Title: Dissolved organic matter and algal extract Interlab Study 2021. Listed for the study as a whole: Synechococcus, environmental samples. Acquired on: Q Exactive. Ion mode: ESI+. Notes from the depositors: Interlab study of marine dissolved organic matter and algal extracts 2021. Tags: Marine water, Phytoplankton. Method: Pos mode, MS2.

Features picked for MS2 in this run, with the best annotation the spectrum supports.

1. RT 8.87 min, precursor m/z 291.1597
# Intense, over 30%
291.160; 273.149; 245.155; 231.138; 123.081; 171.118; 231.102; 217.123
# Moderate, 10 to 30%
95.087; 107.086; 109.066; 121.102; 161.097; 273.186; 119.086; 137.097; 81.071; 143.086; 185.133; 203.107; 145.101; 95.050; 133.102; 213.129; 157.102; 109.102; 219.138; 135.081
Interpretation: Ion formula C17H23O4+; adduct and structure open. Confidence 0.98.
Annotated peaks: 291.160: C17H23O4+ (precursor) | 273.149: C17H21O3+ loss of H2O | 245.155: C16H21O2+ loss of CH2O2 | 231.138: C15H19O2+ loss of C2H4O2 | 231.102: C14H15O3+ loss of C3H8O | 219.138: C14H19O2+ loss of C3H4O2 | 217.123: C14H17O2+ loss of C3H6O2 | 213.129: C15H17O+ loss of C2H6O3 | 203.107: C13H15O2+ loss of C4H8O2 | 185.133: C14H17+ | 171.118: C13H15+ | 161.097: C11H13O+ | 157.102: C12H13+ | 145.101: C11H13+ | 143.086: C11H11+ | 135.081: C9H11O+ | 119.086: C9H11+ | 109.102: C8H13+ | 109.066: C7H9O+ | 107.086: C8H11+ | 95.087: C7H11+ | 95.050: C6H7O+ | 81.071: C6H9+

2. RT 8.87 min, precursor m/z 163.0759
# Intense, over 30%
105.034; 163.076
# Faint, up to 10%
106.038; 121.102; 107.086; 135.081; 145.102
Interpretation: Ion formula C10H11O2+; adduct and structure open. Confidence 1.00.
Annotated peaks: 163.076: C10H11O2+ (precursor) | 135.081: C9H11O+ loss of CO | 107.086: C8H11+ loss of C2O2 | 105.034: C7H5O+ loss of C3H6O
Ranked candidates for C10H10O2 [M+H]+: Allyl benzoate, C=CCOC(=O)c1ccccc1, p=0.38 | Benzoylacetone, CC(=O)CC(=O)c1ccccc1, p=0.10 | cyclopropyl benzoate, O=C(OC1CC1)c1ccccc1, p=0.06 | other, p=0.46

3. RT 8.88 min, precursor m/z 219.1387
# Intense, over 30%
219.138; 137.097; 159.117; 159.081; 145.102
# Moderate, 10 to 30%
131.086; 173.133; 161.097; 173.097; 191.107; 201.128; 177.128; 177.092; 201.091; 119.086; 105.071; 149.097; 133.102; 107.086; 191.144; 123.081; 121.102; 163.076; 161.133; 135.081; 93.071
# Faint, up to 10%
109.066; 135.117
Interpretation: Ion formula C14H19O2+; adduct and structure open. Confidence 1.00.
Annotated peaks: 219.138: C14H19O2+ (precursor) | 201.128: C14H17O+ loss of H2O | 191.144: C13H19O+ loss of CO | 191.107: C12H15O2+ loss of C2H4 | 177.128: C12H17O+ loss of C2H2O | 177.092: C11H13O2+ loss of C3H6 | 173.133: C13H17+ loss of CH2O2 | 173.097: C12H13O+ loss of C2H6O | 163.076: C10H11O2+ loss of C4H8 | 161.133: C12H17+ loss of C2H2O2 | 161.097: C11H13O+ loss of C3H6O | 159.117: C12H15+ loss of C2H4O2 | 159.081: C11H11O+ loss of C3H8O | 149.097: C10H13O+ loss of C4H6O | 145.102: C11H13+ loss of C3H6O2 | 135.117: C10H15+ loss of C4H4O2 | 135.081: C9H11O+ loss of C5H8O | 131.086: C10H11+ loss of C4H8O2 | 119.086: C9H11+ | 109.066: C7H9O+ | 107.086: C8H11+ | 105.071: C8H9+ | 93.071: C7H9+

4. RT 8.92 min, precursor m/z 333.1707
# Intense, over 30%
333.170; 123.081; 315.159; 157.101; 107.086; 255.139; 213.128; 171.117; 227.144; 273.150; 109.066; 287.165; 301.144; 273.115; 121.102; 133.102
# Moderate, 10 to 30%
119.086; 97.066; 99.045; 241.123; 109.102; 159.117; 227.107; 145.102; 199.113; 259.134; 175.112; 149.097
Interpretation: Ion formula C19H25O5+; adduct and structure open. Confidence 0.91.
Annotated peaks: 333.170: C19H25O5+ (precursor) | 315.159: C19H23O4+ loss of H2O | 301.144: C18H21O4+ loss of CH4O | 287.165: C18H23O3+ loss of CH2O2 | 273.150: C17H21O3+ loss of C2H4O2 | 273.115: C16H17O4+ loss of C3H8O | 259.134: C16H19O3+ loss of C3H6O2 | 255.139: C17H19O2+ loss of C2H6O3 | 241.123: C16H17O2+ loss of C3H8O3 | 227.144: C16H19O+ | 227.107: C15H15O2+ | 213.128: C15H17O+ | 199.113: C14H15O+ | 175.112: C12H15O+ | 171.117: C13H15+ | 159.117: C12H15+ | 157.101: C12H13+ | 149.097: C10H13O+ | 145.102: C11H13+ | 119.086: C9H11+ | 109.102: C8H13+ | 109.066: C7H9O+ | 107.086: C8H11+ | 99.045: C5H7O2+ | 97.066: C6H9O+

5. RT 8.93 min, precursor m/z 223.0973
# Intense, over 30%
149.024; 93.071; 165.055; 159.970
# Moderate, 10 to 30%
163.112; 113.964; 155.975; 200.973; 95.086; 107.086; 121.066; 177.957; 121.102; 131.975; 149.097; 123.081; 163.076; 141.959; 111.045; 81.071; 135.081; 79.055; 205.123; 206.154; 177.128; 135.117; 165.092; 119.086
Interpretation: Ion formula C12H15O4+; adduct and structure open. Confidence 0.92.
Annotated peaks: 165.092: C10H13O2+ loss of C2H2O2 | 165.055: C9H9O3+ loss of C3H6O | 163.076: C10H11O2+ loss of C2H4O2 | 149.097: C10H13O+ loss of C2H2O3 | 149.024: C8H5O3+ loss of C4H10O | 135.117: C10H15+ loss of C2O4 | 135.081: C9H11O+ loss of C3H4O3 | 121.066: C8H9O+ | 119.086: C9H11+ | 111.045: C6H7O2+ | 107.086: C8H11+ | 95.086: C7H11+ | 93.071: C7H9+ | 81.071: C6H9+ | 79.055: C6H7+

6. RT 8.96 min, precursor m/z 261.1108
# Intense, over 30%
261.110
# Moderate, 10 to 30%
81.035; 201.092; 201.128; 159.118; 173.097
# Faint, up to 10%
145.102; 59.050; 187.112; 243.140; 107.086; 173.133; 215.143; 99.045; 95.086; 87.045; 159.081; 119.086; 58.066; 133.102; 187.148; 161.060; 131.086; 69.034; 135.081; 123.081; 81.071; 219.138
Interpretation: Ion formula C15H17O4+; adduct and structure open. Possibly formed in the source. Confidence 0.96.
Annotated peaks: 261.110: C15H17O4+ (precursor) | 201.092: C13H13O2+ loss of C2H4O2 | 187.112: C13H15O+ loss of C2H2O3 | 173.133: C13H17+ loss of C2O4 | 173.097: C12H13O+ loss of C3H4O3 | 161.060: C10H9O2+ | 159.118: C12H15+ | 159.081: C11H11O+ | 145.102: C11H13+ | 135.081: C9H11O+ | 131.086: C10H11+ | 119.086: C9H11+ | 107.086: C8H11+ | 99.045: C5H7O2+ | 95.086: C7H11+ | 87.045: C4H7O2+ | 81.071: C6H9+ | 81.035: C5H5O+ | 69.034: C4H5O+ | 59.050: C3H7O+

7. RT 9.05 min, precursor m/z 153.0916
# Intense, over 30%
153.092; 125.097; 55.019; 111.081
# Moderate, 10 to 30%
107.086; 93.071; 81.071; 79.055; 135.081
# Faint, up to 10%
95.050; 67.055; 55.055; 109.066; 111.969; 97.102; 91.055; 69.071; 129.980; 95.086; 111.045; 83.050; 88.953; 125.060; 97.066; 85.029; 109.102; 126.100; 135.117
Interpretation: Ion formula C9H13O2+; adduct and structure open. Confidence 1.00.
Annotated peaks: 153.092: C9H13O2+ (precursor) | 135.081: C9H11O+ loss of H2O | 125.097: C8H13O+ loss of CO | 125.060: C7H9O2+ loss of C2H4 | 111.081: C7H11O+ loss of C2H2O | 111.045: C6H7O2+ loss of C3H6 | 109.102: C8H13+ loss of CO2 | 109.066: C7H9O+ loss of C2H4O | 107.086: C8H11+ loss of CH2O2 | 97.102: C7H13+ loss of C2O2 | 97.066: C6H9O+ loss of C3H4O | 95.086: C7H11+ loss of C2H2O2 | 95.050: C6H7O+ loss of C3H6O | 93.071: C7H9+ loss of C2H4O2 | 91.055: C7H7+ loss of C2H6O2 | 85.029: C4H5O2+ loss of C5H8 | 83.050: C5H7O+ loss of C4H6O | 81.071: C6H9+ loss of C3H4O2 | 79.055: C6H7+ loss of C3H6O2 | 69.071: C5H9+ loss of C4H4O2 | 67.055: C5H7+ loss of C4H6O2 | 55.055: C4H7+ loss of C5H6O2 | 55.019: C3H3O+ loss of C6H10O

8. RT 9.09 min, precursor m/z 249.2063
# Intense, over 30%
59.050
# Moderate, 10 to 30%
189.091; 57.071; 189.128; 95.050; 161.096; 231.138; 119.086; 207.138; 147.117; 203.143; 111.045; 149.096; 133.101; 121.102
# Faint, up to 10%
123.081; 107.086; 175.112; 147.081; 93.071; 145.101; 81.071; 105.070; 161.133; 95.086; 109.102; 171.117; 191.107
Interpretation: Likely formula C13H28O4 ([M+H]+, ion C13H29O4+). Class: Organooxygen compounds. Confidence 0.94.
Annotated peaks: 161.133: C12H17+ loss of CH12O4 | 147.117: C11H15+ | 119.086: C9H11+ | 109.102: C8H13+ | 107.086: C8H11+ | 105.070: C8H9+ | 95.086: C7H11+ | 95.050: C6H7O+ | 93.071: C7H9+ | 81.071: C6H9+ | 59.050: C3H7O+ | 57.071: C4H9+
